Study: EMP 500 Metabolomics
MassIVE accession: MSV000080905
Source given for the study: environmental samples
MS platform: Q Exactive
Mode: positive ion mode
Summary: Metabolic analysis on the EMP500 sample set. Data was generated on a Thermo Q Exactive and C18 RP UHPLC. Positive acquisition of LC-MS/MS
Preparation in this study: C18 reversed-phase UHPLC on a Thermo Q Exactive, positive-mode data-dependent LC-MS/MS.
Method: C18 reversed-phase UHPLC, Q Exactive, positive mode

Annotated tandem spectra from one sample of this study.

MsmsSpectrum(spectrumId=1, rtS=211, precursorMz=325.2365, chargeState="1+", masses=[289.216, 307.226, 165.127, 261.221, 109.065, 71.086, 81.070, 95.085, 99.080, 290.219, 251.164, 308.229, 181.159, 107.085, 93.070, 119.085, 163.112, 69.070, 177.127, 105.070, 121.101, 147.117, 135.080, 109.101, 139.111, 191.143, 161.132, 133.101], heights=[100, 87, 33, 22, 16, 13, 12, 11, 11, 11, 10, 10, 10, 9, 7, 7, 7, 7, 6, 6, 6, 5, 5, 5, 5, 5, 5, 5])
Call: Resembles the [M+H]+ spectrum of FA 18:2;O (m/z 297.2424); the precursor differs by +CO. So [M+H]+ of C19H32O4. The formula is firmer than the structure.
Peak formulas, by exact mass: 81.070 = C6H9+ | 93.070 = C7H9+ | 95.085 = C7H11+ | 99.080 = C6H11O+ | 105.070 = C8H9+ | 107.085 = C8H11+ | 109.065 = C7H9O+ | 109.101 = C8H13+ | 119.085 = C9H11+ | 121.101 = C9H13+ | 133.101 = C10H13+ loss of C9H20O4 | 135.080 = C9H11O+ loss of C10H22O3 | 139.111 = C9H15O+ loss of C10H18O3 | 147.117 = C11H15+ loss of C8H18O4 | 161.132 = C12H17+ loss of C7H16O4 | 163.112 = C11H15O+ loss of C8H18O3 | 165.127 = C11H17O+ loss of C8H16O3 | 177.127 = C12H17O+ loss of C7H16O3 | 181.159 = C12H21O+ loss of C7H12O3 | 191.143 = C13H19O+ loss of C6H14O3 | 251.164 = C15H23O3+ loss of C4H10O | 261.221 = C18H29O+ loss of CH2O2 + H2O | 289.216 = C19H29O2+ loss of 2 H2O | 307.226 = C19H31O3+ loss of H2O

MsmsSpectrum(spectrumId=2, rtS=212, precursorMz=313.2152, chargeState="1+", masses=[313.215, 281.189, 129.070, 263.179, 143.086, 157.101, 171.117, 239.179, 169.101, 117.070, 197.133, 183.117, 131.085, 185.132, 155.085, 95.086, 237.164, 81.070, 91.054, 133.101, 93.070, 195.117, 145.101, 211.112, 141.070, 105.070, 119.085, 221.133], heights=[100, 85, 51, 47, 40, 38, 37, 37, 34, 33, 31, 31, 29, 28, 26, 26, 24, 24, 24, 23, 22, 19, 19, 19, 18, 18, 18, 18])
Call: Composition C21H29O2+; not identified further.
Peak formulas, by exact mass: 81.070 = C6H9+ | 91.054 = C7H7+ | 93.070 = C7H9+ | 95.086 = C7H11+ | 105.070 = C8H9+ | 117.070 = C9H9+ loss of C12H20O2 | 119.085 = C9H11+ loss of C12H18O2 | 129.070 = C10H9+ loss of C11H20O2 | 131.085 = C10H11+ loss of C11H18O2 | 133.101 = C10H13+ loss of C11H16O2 | 141.070 = C11H9+ loss of C10H20O2 | 143.086 = C11H11+ loss of C10H18O2 | 145.101 = C11H13+ loss of C10H16O2 | 155.085 = C12H11+ loss of C9H18O2 | 157.101 = C12H13+ loss of C9H16O2 | 169.101 = C13H13+ loss of C8H16O2 | 171.117 = C13H15+ loss of C8H14O2 | 183.117 = C14H15+ loss of C7H14O2 | 185.132 = C14H17+ loss of C7H12O2 | 195.117 = C15H15+ loss of C6H14O2 | 197.133 = C15H17+ loss of C6H12O2 | 211.112 = C15H15O+ loss of C6H14O | 237.164 = C18H21+ loss of C3H8O2 | 239.179 = C18H23+ loss of C3H6O2 | 263.179 = C20H23+ loss of CH6O2 | 281.189 = C20H25O+ loss of CH4O | 313.215 = C21H29O2+ (precursor)

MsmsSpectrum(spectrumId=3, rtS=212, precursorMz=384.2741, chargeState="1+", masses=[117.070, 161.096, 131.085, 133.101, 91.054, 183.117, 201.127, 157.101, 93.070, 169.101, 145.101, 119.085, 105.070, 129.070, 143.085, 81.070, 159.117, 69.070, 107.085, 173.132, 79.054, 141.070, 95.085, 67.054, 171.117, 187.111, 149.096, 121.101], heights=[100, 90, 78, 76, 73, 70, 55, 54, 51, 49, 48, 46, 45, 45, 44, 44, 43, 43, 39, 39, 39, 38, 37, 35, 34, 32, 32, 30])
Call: Composition C21H38NO5+; not identified further.
Peak formulas, by exact mass: 67.054 = C5H7+ | 69.070 = C5H9+ | 79.054 = C6H7+ | 81.070 = C6H9+ | 91.054 = C7H7+ | 93.070 = C7H9+ | 95.085 = C7H11+ | 105.070 = C8H9+ | 107.085 = C8H11+ | 117.070 = C9H9+ | 119.085 = C9H11+ | 121.101 = C9H13+ | 129.070 = C10H9+ | 131.085 = C10H11+ | 133.101 = C10H13+ | 141.070 = C11H9+ | 143.085 = C11H11+ | 145.101 = C11H13+ | 149.096 = C10H13O+ | 157.101 = C12H13+ | 159.117 = C12H15+ | 161.096 = C11H13O+ | 169.101 = C13H13+ | 171.117 = C13H15+ | 173.132 = C13H17+ | 183.117 = C14H15+ | 187.111 = C13H15O+ loss of C8H23NO4 | 201.127 = C14H17O+ loss of C7H21NO4

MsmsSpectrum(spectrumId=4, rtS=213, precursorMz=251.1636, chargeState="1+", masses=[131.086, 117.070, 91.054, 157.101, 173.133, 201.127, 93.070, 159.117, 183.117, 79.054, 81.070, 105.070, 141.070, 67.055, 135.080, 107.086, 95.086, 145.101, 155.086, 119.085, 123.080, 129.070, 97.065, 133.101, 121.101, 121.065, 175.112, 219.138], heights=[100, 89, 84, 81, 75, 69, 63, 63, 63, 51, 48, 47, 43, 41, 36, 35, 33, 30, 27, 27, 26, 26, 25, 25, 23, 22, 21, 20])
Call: Composition C15H23O3+; not identified further.
Peak formulas, by exact mass: 67.055 = C5H7+ loss of C10H16O3 | 79.054 = C6H7+ loss of C9H16O3 | 81.070 = C6H9+ loss of C9H14O3 | 91.054 = C7H7+ loss of C8H16O3 | 93.070 = C7H9+ loss of C8H14O3 | 95.086 = C7H11+ loss of C8H12O3 | 97.065 = C6H9O+ loss of C9H14O2 | 105.070 = C8H9+ loss of C7H14O3 | 107.086 = C8H11+ loss of C7H12O3 | 117.070 = C9H9+ loss of C6H14O3 | 119.085 = C9H11+ loss of C6H12O3 | 121.065 = C8H9O+ loss of C7H14O2 | 121.101 = C9H13+ loss of C6H10O3 | 123.080 = C8H11O+ loss of C7H12O2 | 129.070 = C10H9+ loss of C5H14O3 | 131.086 = C10H11+ loss of C5H12O3 | 133.101 = C10H13+ loss of C5H10O3 | 135.080 = C9H11O+ loss of C6H12O2 | 145.101 = C11H13+ loss of C4H10O3 | 155.086 = C12H11+ loss of C3H12O3 | 157.101 = C12H13+ loss of C3H10O3 | 159.117 = C12H15+ loss of C3H8O3 | 173.133 = C13H17+ loss of C2H6O3 | 175.112 = C12H15O+ loss of C3H8O2 | 183.117 = C14H15+ loss of CH8O3 | 201.127 = C14H17O+ loss of CH6O2 | 219.138 = C14H19O2+ loss of CH4O

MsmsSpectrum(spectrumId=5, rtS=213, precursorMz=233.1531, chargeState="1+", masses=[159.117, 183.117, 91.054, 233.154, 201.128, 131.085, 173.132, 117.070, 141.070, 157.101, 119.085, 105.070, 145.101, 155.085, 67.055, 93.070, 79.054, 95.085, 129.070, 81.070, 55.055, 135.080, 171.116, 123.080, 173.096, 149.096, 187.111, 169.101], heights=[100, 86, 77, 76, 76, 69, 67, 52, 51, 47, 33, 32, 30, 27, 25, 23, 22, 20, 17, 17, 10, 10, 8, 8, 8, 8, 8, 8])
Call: Composition C15H21O2+; not identified further.
Peak formulas, by exact mass: 55.055 = C4H7+ loss of C11H14O2 | 67.055 = C5H7+ loss of C10H14O2 | 79.054 = C6H7+ loss of C9H14O2 | 81.070 = C6H9+ loss of C9H12O2 | 91.054 = C7H7+ loss of C8H14O2 | 93.070 = C7H9+ loss of C8H12O2 | 95.085 = C7H11+ loss of C8H10O2 | 105.070 = C8H9+ loss of C7H12O2 | 117.070 = C9H9+ loss of C6H12O2 | 119.085 = C9H11+ loss of C6H10O2 | 123.080 = C8H11O+ loss of C7H10O | 129.070 = C10H9+ loss of C5H12O2 | 131.085 = C10H11+ loss of C5H10O2 | 135.080 = C9H11O+ loss of C6H10O | 145.101 = C11H13+ loss of C4H8O2 | 149.096 = C10H13O+ loss of C5H8O | 155.085 = C12H11+ loss of C3H10O2 | 157.101 = C12H13+ loss of C3H8O2 | 159.117 = C12H15+ loss of C3H6O2 | 169.101 = C13H13+ loss of C2H8O2 | 173.096 = C12H13O+ loss of C3H8O | 173.132 = C13H17+ loss of C2H4O2 | 183.117 = C14H15+ loss of CH6O2 | 187.111 = C13H15O+ loss of C2H6O | 201.128 = C14H17O+ loss of CH4O | 233.154 = C15H21O2+ (precursor)

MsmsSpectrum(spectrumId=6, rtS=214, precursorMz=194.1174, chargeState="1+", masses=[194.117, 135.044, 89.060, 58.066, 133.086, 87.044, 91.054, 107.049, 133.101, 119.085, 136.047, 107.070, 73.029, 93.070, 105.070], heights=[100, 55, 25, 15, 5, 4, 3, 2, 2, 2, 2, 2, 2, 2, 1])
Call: Composition C11H16NO2+; not identified further.
Peak formulas, by exact mass: 58.066 = C3H8N+ loss of C8H8O2 | 87.044 = C4H7O2+ loss of C7H9N | 91.054 = C7H7+ loss of C4H9NO2 | 107.049 = C7H7O+ loss of C4H9NO | 135.044 = C8H7O2+ loss of C3H9N | 194.117 = C11H16NO2+ (precursor)
Structure candidates for C11H16NO2 [M]+, most likely first: (4-carboxyphenyl)methyl-trimethylazanium, C[N+](C)(C)Cc1ccc(C(=O)O)cc1 (0.15) | something else (0.85)

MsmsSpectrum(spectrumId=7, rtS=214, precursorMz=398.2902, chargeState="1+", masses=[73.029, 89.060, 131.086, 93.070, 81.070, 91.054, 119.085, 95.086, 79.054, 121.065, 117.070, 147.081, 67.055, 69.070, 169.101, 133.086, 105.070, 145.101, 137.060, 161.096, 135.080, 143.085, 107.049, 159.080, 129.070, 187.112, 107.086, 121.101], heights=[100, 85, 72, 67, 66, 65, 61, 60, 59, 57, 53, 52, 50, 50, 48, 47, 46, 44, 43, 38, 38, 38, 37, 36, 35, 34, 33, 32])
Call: Ion C22H40NO5+, likely [M+NH4]+ of C22H36O5; structure open.
Peak formulas, by exact mass: 67.055 = C5H7+ | 69.070 = C5H9+ | 73.029 = C3H5O2+ | 79.054 = C6H7+ | 81.070 = C6H9+ | 91.054 = C7H7+ | 93.070 = C7H9+ | 95.086 = C7H11+ | 105.070 = C8H9+ | 107.049 = C7H7O+ | 107.086 = C8H11+ | 117.070 = C9H9+ | 119.085 = C9H11+ | 121.065 = C8H9O+ | 121.101 = C9H13+ | 129.070 = C10H9+ | 131.086 = C10H11+ | 135.080 = C9H11O+ | 137.060 = C8H9O2+ | 143.085 = C11H11+ | 145.101 = C11H13+ | 147.081 = C10H11O+ | 159.080 = C11H11O+ | 161.096 = C11H13O+ | 169.101 = C13H13+ | 187.112 = C13H15O+

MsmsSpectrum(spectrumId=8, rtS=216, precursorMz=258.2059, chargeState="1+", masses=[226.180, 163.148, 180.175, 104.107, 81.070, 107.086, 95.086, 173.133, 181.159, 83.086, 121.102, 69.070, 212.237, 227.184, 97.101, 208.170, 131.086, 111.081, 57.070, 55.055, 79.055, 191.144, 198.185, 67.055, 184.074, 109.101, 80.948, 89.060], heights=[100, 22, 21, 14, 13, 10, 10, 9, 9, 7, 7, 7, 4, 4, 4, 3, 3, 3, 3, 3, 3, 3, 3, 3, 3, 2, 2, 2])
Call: Ion C14H28NO3+, likely [M+H]+ of C14H27NO3; structure open. Class: Fatty Acyls.
Peak formulas, by exact mass: 69.070 = C5H9+ loss of C9H19NO3 | 81.070 = C6H9+ loss of C8H19NO3 | 83.086 = C6H11+ loss of C8H17NO3 | 95.086 = C7H11+ loss of C7H17NO3 | 104.107 = C5H14NO+ loss of C9H14O2 | 107.086 = C8H11+ loss of C6H17NO3 | 121.102 = C9H13+ loss of C5H15NO3 | 163.148 = C12H19+ loss of C2H9NO3 | 173.133 = C13H17+ loss of CH11NO3 | 180.175 = C12H22N+ loss of C2H6O3 | 181.159 = C12H21O+ loss of C2H7NO2 | 226.180 = C13H24NO2+ loss of CH4O
Structure candidates for C14H27NO3 [M+H]+, most likely first: COC(=O)CCCCCCCCCCCC(N)=O (in silico) (0.09) | 14-amino-14-oxotetradecanoic acid, NC(=O)CCCCCCCCCCCCC(=O)O (in silico) (0.03) | something else (0.88)

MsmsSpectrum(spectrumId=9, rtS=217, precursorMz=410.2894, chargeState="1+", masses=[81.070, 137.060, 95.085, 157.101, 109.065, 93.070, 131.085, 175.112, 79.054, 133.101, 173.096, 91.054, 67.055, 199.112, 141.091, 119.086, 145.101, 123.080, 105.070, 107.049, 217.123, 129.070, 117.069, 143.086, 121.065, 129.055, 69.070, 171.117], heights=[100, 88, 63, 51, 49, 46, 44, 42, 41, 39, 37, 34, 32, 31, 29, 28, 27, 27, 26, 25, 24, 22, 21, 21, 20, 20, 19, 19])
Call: Composition C23H40NO5+; not identified further.
Peak formulas, by exact mass: 67.055 = C5H7+ | 69.070 = C5H9+ | 79.054 = C6H7+ | 81.070 = C6H9+ | 91.054 = C7H7+ | 93.070 = C7H9+ | 95.085 = C7H11+ | 105.070 = C8H9+ | 107.049 = C7H7O+ | 109.065 = C7H9O+ | 117.069 = C9H9+ | 119.086 = C9H11+ | 121.065 = C8H9O+ | 123.080 = C8H11O+ | 129.055 = C6H9O3+ | 129.070 = C10H9+ | 131.085 = C10H11+ | 133.101 = C10H13+ | 137.060 = C8H9O2+ | 141.091 = C8H13O2+ | 143.086 = C11H11+ | 145.101 = C11H13+ | 157.101 = C12H13+ | 171.117 = C13H15+ | 173.096 = C12H13O+ | 175.112 = C12H15O+ | 199.112 = C14H15O+ | 217.123 = C14H17O2+ loss of C9H23NO3

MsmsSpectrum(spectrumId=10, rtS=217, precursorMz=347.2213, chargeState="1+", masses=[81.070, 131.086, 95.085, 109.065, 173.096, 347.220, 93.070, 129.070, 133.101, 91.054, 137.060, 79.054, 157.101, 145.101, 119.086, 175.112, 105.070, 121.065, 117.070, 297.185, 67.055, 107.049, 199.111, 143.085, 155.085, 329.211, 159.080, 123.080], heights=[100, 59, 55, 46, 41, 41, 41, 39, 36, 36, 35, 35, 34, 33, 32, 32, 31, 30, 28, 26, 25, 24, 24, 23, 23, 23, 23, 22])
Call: Composition C21H31O4+; not identified further.
Peak formulas, by exact mass: 67.055 = C5H7+ | 79.054 = C6H7+ | 81.070 = C6H9+ | 91.054 = C7H7+ | 93.070 = C7H9+ | 95.085 = C7H11+ | 105.070 = C8H9+ | 107.049 = C7H7O+ | 109.065 = C7H9O+ | 117.070 = C9H9+ | 119.086 = C9H11+ | 121.065 = C8H9O+ | 123.080 = C8H11O+ | 129.070 = C10H9+ | 131.086 = C10H11+ | 133.101 = C10H13+ | 137.060 = C8H9O2+ | 143.085 = C11H11+ | 145.101 = C11H13+ | 155.085 = C12H11+ loss of C9H20O4 | 157.101 = C12H13+ loss of C9H18O4 | 159.080 = C11H11O+ loss of C10H20O3 | 173.096 = C12H13O+ loss of C9H18O3 | 175.112 = C12H15O+ loss of C9H16O3 | 199.111 = C14H15O+ loss of C7H16O3 | 297.185 = C20H25O2+ loss of CH6O2 | 329.211 = C21H29O3+ loss of H2O | 347.220 = C21H31O4+ (precursor)

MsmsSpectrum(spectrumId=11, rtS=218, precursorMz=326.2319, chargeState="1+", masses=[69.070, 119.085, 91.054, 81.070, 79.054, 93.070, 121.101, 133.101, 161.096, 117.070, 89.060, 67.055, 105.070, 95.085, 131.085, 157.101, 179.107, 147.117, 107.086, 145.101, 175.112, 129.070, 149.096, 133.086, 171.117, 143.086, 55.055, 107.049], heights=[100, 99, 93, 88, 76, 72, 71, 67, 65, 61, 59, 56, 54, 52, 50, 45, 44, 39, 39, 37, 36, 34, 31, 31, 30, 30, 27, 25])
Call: Ion C18H32NO4+, likely [M+NH4]+ of C18H28O4; structure open.
Peak formulas, by exact mass: 55.055 = C4H7+ | 67.055 = C5H7+ | 69.070 = C5H9+ | 79.054 = C6H7+ | 81.070 = C6H9+ | 91.054 = C7H7+ | 93.070 = C7H9+ | 95.085 = C7H11+ | 105.070 = C8H9+ | 107.049 = C7H7O+ | 107.086 = C8H11+ | 117.070 = C9H9+ | 119.085 = C9H11+ | 121.101 = C9H13+ | 129.070 = C10H9+ loss of C8H23NO4 | 131.085 = C10H11+ loss of C8H21NO4 | 133.101 = C10H13+ loss of C8H19NO4 | 143.086 = C11H11+ loss of C7H21NO4 | 145.101 = C11H13+ loss of C7H19NO4 | 147.117 = C11H15+ loss of C7H17NO4 | 149.096 = C10H13O+ loss of C8H19NO3 | 157.101 = C12H13+ loss of C6H19NO4 | 161.096 = C11H13O+ loss of C7H19NO3 | 171.117 = C13H15+ loss of C5H17NO4 | 175.112 = C12H15O+ loss of C6H17NO3 | 179.107 = C11H15O2+ loss of C7H17NO2

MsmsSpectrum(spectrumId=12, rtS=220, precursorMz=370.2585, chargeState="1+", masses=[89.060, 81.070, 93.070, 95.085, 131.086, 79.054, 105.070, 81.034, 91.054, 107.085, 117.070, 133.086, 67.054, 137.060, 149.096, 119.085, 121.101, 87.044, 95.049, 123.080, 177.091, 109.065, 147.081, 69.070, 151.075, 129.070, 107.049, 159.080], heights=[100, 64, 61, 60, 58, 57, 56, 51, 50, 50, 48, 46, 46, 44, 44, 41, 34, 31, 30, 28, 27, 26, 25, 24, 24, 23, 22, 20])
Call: Composition C20H36NO5+; not identified further.
Peak formulas, by exact mass: 67.054 = C5H7+ | 69.070 = C5H9+ | 79.054 = C6H7+ | 81.034 = C5H5O+ | 81.070 = C6H9+ | 87.044 = C4H7O2+ | 91.054 = C7H7+ | 93.070 = C7H9+ | 95.049 = C6H7O+ | 95.085 = C7H11+ | 105.070 = C8H9+ | 107.049 = C7H7O+ | 107.085 = C8H11+ | 109.065 = C7H9O+ | 117.070 = C9H9+ | 119.085 = C9H11+ | 121.101 = C9H13+ | 123.080 = C8H11O+ | 129.070 = C10H9+ | 131.086 = C10H11+ | 137.060 = C8H9O2+ | 147.081 = C10H11O+ | 149.096 = C10H13O+ | 151.075 = C9H11O2+ | 159.080 = C11H11O+ | 177.091 = C11H13O2+ loss of C9H23NO3

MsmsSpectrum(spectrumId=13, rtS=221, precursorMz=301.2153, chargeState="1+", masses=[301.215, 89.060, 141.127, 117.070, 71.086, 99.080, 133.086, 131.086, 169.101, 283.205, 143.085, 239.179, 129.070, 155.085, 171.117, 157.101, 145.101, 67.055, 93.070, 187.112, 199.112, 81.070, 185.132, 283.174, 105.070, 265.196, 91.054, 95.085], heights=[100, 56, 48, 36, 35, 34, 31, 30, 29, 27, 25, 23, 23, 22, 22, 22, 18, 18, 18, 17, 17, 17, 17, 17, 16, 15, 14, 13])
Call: Composition C20H29O2+; not identified further.
Peak formulas, by exact mass: 67.055 = C5H7+ | 71.086 = C5H11+ | 81.070 = C6H9+ | 91.054 = C7H7+ | 93.070 = C7H9+ | 95.085 = C7H11+ | 99.080 = C6H11O+ | 105.070 = C8H9+ loss of C12H20O2 | 117.070 = C9H9+ loss of C11H20O2 | 129.070 = C10H9+ loss of C10H20O2 | 131.086 = C10H11+ loss of C10H18O2 | 141.127 = C9H17O+ loss of C11H12O | 143.085 = C11H11+ loss of C9H18O2 | 145.101 = C11H13+ loss of C9H16O2 | 155.085 = C12H11+ loss of C8H18O2 | 157.101 = C12H13+ loss of C8H16O2 | 169.101 = C13H13+ loss of C7H16O2 | 171.117 = C13H15+ loss of C7H14O2 | 185.132 = C14H17+ loss of C6H12O2 | 187.112 = C13H15O+ loss of C7H14O | 199.112 = C14H15O+ loss of C6H14O | 239.179 = C18H23+ loss of C2H6O2 | 265.196 = C20H25+ loss of 2 H2O | 283.205 = C20H27O+ loss of H2O | 301.215 = C20H29O2+ (precursor)

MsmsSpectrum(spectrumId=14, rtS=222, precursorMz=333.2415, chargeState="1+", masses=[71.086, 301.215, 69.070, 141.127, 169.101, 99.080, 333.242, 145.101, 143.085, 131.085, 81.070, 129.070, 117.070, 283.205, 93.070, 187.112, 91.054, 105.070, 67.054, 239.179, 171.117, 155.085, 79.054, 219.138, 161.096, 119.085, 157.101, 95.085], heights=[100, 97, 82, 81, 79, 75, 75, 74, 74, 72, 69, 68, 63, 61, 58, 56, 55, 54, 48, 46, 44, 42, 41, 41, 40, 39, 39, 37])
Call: Composition C21H33O3+; not identified further.
Peak formulas, by exact mass: 67.054 = C5H7+ | 69.070 = C5H9+ | 71.086 = C5H11+ | 79.054 = C6H7+ | 81.070 = C6H9+ | 91.054 = C7H7+ | 93.070 = C7H9+ | 95.085 = C7H11+ | 99.080 = C6H11O+ | 105.070 = C8H9+ | 117.070 = C9H9+ | 119.085 = C9H11+ | 129.070 = C10H9+ | 131.085 = C10H11+ | 141.127 = C9H17O+ loss of C12H16O2 | 143.085 = C11H11+ loss of C10H22O3 | 145.101 = C11H13+ loss of C10H20O3 | 155.085 = C12H11+ loss of C9H22O3 | 157.101 = C12H13+ loss of C9H20O3 | 161.096 = C11H13O+ loss of C10H20O2 | 169.101 = C13H13+ loss of C8H20O3 | 171.117 = C13H15+ loss of C8H18O3 | 187.112 = C13H15O+ loss of C8H18O2 | 219.138 = C14H19O2+ loss of C7H14O | 239.179 = C18H23+ loss of C3H10O3 | 283.205 = C20H27O+ loss of CH6O2 | 301.215 = C20H29O2+ loss of CH4O | 333.242 = C21H33O3+ (precursor)

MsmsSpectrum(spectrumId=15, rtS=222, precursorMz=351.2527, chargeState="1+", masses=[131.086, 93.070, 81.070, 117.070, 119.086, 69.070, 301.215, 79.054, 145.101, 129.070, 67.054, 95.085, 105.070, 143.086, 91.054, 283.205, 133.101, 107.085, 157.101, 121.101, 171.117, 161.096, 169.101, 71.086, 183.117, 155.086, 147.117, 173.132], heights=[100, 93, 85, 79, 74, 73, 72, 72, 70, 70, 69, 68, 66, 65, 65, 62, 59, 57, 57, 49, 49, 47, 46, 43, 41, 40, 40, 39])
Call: Composition C21H35O4+; not identified further. This ion alone may not settle the call.
Peak formulas, by exact mass: 67.054 = C5H7+ | 69.070 = C5H9+ | 71.086 = C5H11+ | 79.054 = C6H7+ | 81.070 = C6H9+ | 91.054 = C7H7+ | 93.070 = C7H9+ | 95.085 = C7H11+ | 105.070 = C8H9+ | 107.085 = C8H11+ | 117.070 = C9H9+ | 119.086 = C9H11+ | 121.101 = C9H13+ | 129.070 = C10H9+ | 131.086 = C10H11+ | 133.101 = C10H13+ | 143.086 = C11H11+ | 145.101 = C11H13+ | 147.117 = C11H15+ | 155.086 = C12H11+ loss of C9H24O4 | 157.101 = C12H13+ loss of C9H22O4 | 161.096 = C11H13O+ loss of C10H22O3 | 169.101 = C13H13+ loss of C8H22O4 | 171.117 = C13H15+ loss of C8H20O4 | 173.132 = C13H17+ loss of C8H18O4 | 183.117 = C14H15+ loss of C7H20O4 | 283.205 = C20H27O+ loss of CH8O3 | 301.215 = C20H29O2+ loss of CH6O2

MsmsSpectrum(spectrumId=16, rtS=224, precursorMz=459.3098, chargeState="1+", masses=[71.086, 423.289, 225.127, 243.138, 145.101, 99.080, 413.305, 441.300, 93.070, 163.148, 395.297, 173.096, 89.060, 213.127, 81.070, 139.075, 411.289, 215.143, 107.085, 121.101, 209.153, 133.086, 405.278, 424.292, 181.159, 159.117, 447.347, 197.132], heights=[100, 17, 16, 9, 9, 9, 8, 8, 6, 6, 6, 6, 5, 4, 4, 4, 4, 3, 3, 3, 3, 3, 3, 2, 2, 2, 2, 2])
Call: Composition C28H43O5+; not identified further.
Peak formulas, by exact mass: 71.086 = C5H11+ | 81.070 = C6H9+ | 93.070 = C7H9+ | 99.080 = C6H11O+ | 139.075 = C8H11O2+ | 145.101 = C11H13+ | 163.148 = C12H19+ | 173.096 = C12H13O+ | 213.127 = C15H17O+ | 225.127 = C16H17O+ | 243.138 = C16H19O2+ | 413.305 = C27H41O3+ loss of CH2O2 | 423.289 = C28H39O3+ loss of 2 H2O | 441.300 = C28H41O4+ loss of H2O

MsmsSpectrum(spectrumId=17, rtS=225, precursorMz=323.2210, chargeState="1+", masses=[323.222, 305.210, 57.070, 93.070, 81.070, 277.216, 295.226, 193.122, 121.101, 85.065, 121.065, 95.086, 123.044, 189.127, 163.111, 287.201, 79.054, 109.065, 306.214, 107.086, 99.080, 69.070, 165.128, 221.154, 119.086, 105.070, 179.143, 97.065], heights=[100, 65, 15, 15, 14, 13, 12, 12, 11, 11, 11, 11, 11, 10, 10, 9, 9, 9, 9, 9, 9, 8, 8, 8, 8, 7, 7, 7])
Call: Composition C19H31O4+; not identified further.
Peak formulas, by exact mass: 57.070 = C4H9+ | 69.070 = C5H9+ | 79.054 = C6H7+ | 81.070 = C6H9+ | 85.065 = C5H9O+ | 93.070 = C7H9+ | 95.086 = C7H11+ | 97.065 = C6H9O+ | 99.080 = C6H11O+ | 105.070 = C8H9+ | 107.086 = C8H11+ | 109.065 = C7H9O+ | 119.086 = C9H11+ | 121.065 = C8H9O+ | 121.101 = C9H13+ | 123.044 = C7H7O2+ | 163.111 = C11H15O+ loss of C8H16O3 | 165.128 = C11H17O+ loss of C8H14O3 | 179.143 = C12H19O+ loss of C7H12O3 | 189.127 = C13H17O+ loss of C6H14O3 | 193.122 = C12H17O2+ loss of C7H14O2 | 221.154 = C14H21O2+ loss of C5H10O2 | 277.216 = C18H29O2+ loss of CH2O2 | 287.201 = C19H27O2+ loss of 2 H2O | 295.226 = C18H31O3+ loss of CO | 305.210 = C19H29O3+ loss of H2O | 323.222 = C19H31O4+ (precursor)

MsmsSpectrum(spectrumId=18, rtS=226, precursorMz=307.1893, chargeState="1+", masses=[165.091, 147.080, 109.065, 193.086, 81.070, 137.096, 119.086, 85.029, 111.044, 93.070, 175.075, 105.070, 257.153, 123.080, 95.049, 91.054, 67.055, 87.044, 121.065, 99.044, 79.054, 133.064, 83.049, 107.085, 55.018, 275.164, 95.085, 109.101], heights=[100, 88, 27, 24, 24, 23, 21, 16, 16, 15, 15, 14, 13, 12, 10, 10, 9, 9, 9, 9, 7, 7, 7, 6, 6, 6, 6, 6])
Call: Composition C18H27O4+; not identified further.
Peak formulas, by exact mass: 55.018 = C3H3O+ | 67.055 = C5H7+ | 79.054 = C6H7+ | 81.070 = C6H9+ | 83.049 = C5H7O+ | 85.029 = C4H5O2+ | 87.044 = C4H7O2+ | 91.054 = C7H7+ | 93.070 = C7H9+ | 95.049 = C6H7O+ | 95.085 = C7H11+ | 99.044 = C5H7O2+ | 105.070 = C8H9+ | 107.085 = C8H11+ | 109.065 = C7H9O+ loss of C11H18O3 | 109.101 = C8H13+ loss of C10H14O4 | 111.044 = C6H7O2+ loss of C12H20O2 | 119.086 = C9H11+ loss of C9H16O4 | 121.065 = C8H9O+ loss of C10H18O3 | 123.080 = C8H11O+ loss of C10H16O3 | 133.064 = C9H9O+ loss of C9H18O3 | 137.096 = C9H13O+ loss of C9H14O3 | 147.080 = C10H11O+ loss of C8H16O3 | 165.091 = C10H13O2+ loss of C8H14O2 | 175.075 = C11H11O2+ loss of C7H16O2 | 193.086 = C11H13O3+ loss of C7H14O | 257.153 = C17H21O2+ loss of CH6O2 | 275.164 = C17H23O3+ loss of CH4O

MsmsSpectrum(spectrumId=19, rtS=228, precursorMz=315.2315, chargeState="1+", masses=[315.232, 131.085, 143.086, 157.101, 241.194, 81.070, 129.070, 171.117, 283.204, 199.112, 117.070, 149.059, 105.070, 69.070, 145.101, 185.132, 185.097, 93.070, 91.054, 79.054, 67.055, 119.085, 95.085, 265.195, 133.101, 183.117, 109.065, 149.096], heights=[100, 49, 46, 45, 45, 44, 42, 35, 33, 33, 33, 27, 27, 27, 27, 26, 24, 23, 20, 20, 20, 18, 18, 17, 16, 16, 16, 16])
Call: Composition C21H31O2+; not identified further.
Peak formulas, by exact mass: 67.055 = C5H7+ | 69.070 = C5H9+ | 79.054 = C6H7+ | 81.070 = C6H9+ | 91.054 = C7H7+ | 93.070 = C7H9+ | 95.085 = C7H11+ | 105.070 = C8H9+ | 109.065 = C7H9O+ | 117.070 = C9H9+ loss of C12H22O2 | 119.085 = C9H11+ loss of C12H20O2 | 129.070 = C10H9+ loss of C11H22O2 | 131.085 = C10H11+ loss of C11H20O2 | 133.101 = C10H13+ loss of C11H18O2 | 143.086 = C11H11+ loss of C10H20O2 | 145.101 = C11H13+ loss of C10H18O2 | 149.059 = C9H9O2+ loss of C12H22 | 149.096 = C10H13O+ loss of C11H18O | 157.101 = C12H13+ loss of C9H18O2 | 171.117 = C13H15+ loss of C8H16O2 | 183.117 = C14H15+ loss of C7H16O2 | 185.097 = C13H13O+ loss of C8H18O | 185.132 = C14H17+ loss of C7H14O2 | 199.112 = C14H15O+ loss of C7H16O | 241.194 = C18H25+ loss of C3H6O2 | 265.195 = C20H25+ loss of CH6O2 | 283.204 = C20H27O+ loss of CH4O | 315.232 = C21H31O2+ (precursor)

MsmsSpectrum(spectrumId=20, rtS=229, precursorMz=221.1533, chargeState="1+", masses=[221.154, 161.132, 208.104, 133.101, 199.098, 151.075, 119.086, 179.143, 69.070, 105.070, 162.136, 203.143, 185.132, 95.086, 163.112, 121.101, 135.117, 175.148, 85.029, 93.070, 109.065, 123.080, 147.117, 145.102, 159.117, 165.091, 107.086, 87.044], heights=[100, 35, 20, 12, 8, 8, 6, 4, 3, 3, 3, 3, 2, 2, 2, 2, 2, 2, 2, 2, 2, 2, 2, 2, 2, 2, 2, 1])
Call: Composition C14H21O2+; not identified further.
Peak formulas, by exact mass: 69.070 = C5H9+ loss of C9H12O2 | 85.029 = C4H5O2+ loss of C10H16 | 93.070 = C7H9+ loss of C7H12O2 | 95.086 = C7H11+ loss of C7H10O2 | 105.070 = C8H9+ loss of C6H12O2 | 107.086 = C8H11+ loss of C6H10O2 | 109.065 = C7H9O+ loss of C7H12O | 119.086 = C9H11+ loss of C5H10O2 | 121.101 = C9H13+ loss of C5H8O2 | 123.080 = C8H11O+ loss of C6H10O | 133.101 = C10H13+ loss of C4H8O2 | 135.117 = C10H15+ loss of C4H6O2 | 145.102 = C11H13+ loss of C3H8O2 | 147.117 = C11H15+ loss of C3H6O2 | 151.075 = C9H11O2+ loss of C5H10 | 159.117 = C12H15+ loss of C2H6O2 | 161.132 = C12H17+ loss of C2H4O2 | 163.112 = C11H15O+ loss of C3H6O | 165.091 = C10H13O2+ loss of C4H8 | 175.148 = C13H19+ loss of CH2O2 | 179.143 = C12H19O+ loss of C2H2O | 185.132 = C14H17+ loss of 2 H2O | 203.143 = C14H19O+ loss of H2O | 221.154 = C14H21O2+ (precursor)

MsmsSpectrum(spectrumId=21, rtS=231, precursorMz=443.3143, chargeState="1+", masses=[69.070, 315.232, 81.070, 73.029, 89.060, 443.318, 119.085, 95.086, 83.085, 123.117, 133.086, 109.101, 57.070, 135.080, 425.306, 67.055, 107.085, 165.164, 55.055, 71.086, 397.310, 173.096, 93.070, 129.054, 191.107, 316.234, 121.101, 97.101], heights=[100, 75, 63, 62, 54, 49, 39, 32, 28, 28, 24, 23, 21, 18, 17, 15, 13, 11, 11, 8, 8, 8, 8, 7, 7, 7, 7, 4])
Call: Composition C28H43O4+; not identified further.
Peak formulas, by exact mass: 55.055 = C4H7+ | 57.070 = C4H9+ | 67.055 = C5H7+ | 69.070 = C5H9+ | 71.086 = C5H11+ | 73.029 = C3H5O2+ | 81.070 = C6H9+ | 83.085 = C6H11+ | 93.070 = C7H9+ | 95.086 = C7H11+ | 97.101 = C7H13+ | 107.085 = C8H11+ | 109.101 = C8H13+ | 119.085 = C9H11+ | 121.101 = C9H13+ | 123.117 = C9H15+ | 129.054 = C6H9O3+ | 135.080 = C9H11O+ | 165.164 = C12H21+ | 173.096 = C12H13O+ | 191.107 = C12H15O2+ | 315.232 = C21H31O2+ loss of C7H12O2 | 397.310 = C27H41O2+ loss of CH2O2 | 425.306 = C28H41O3+ loss of H2O | 443.318 = C28H43O4+ (precursor)

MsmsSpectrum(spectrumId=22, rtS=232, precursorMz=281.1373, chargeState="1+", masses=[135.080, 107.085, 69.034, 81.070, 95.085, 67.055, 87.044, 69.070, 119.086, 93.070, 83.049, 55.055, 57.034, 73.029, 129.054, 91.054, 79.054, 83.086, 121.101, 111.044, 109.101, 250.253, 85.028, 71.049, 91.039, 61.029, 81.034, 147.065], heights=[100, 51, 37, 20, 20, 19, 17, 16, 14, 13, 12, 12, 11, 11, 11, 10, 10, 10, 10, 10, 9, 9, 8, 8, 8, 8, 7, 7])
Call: Composition C15H21O5+; not identified further.
Peak formulas, by exact mass: 55.055 = C4H7+ | 57.034 = C3H5O+ | 61.029 = C2H5O2+ | 67.055 = C5H7+ | 69.034 = C4H5O+ | 69.070 = C5H9+ | 71.049 = C4H7O+ | 73.029 = C3H5O2+ | 79.054 = C6H7+ | 81.034 = C5H5O+ | 81.070 = C6H9+ | 83.049 = C5H7O+ loss of C10H14O4 | 83.086 = C6H11+ loss of C9H10O5 | 85.028 = C4H5O2+ loss of C11H16O3 | 87.044 = C4H7O2+ loss of C11H14O3 | 91.039 = C3H7O3+ loss of C12H14O2 | 91.054 = C7H7+ loss of C8H14O5 | 93.070 = C7H9+ loss of C8H12O5 | 95.085 = C7H11+ loss of C8H10O5 | 107.085 = C8H11+ loss of C7H10O5 | 109.101 = C8H13+ loss of C7H8O5 | 111.044 = C6H7O2+ loss of C9H14O3 | 119.086 = C9H11+ loss of C6H10O5 | 121.101 = C9H13+ loss of C6H8O5 | 129.054 = C6H9O3+ loss of C9H12O2 | 135.080 = C9H11O+ loss of C6H10O4 | 147.065 = C6H11O4+ loss of C9H10O
Structure candidates for C15H22O6 [M+H-H2O]+, most likely first: Cc1ccc(C2OC(CO)C(O)C(C(O)CO)O2)cc1C (0.18) | Cc1ccc(C2OCC(O)C(C(O)C(O)CO)O2)cc1C (0.08) | something else (0.74)
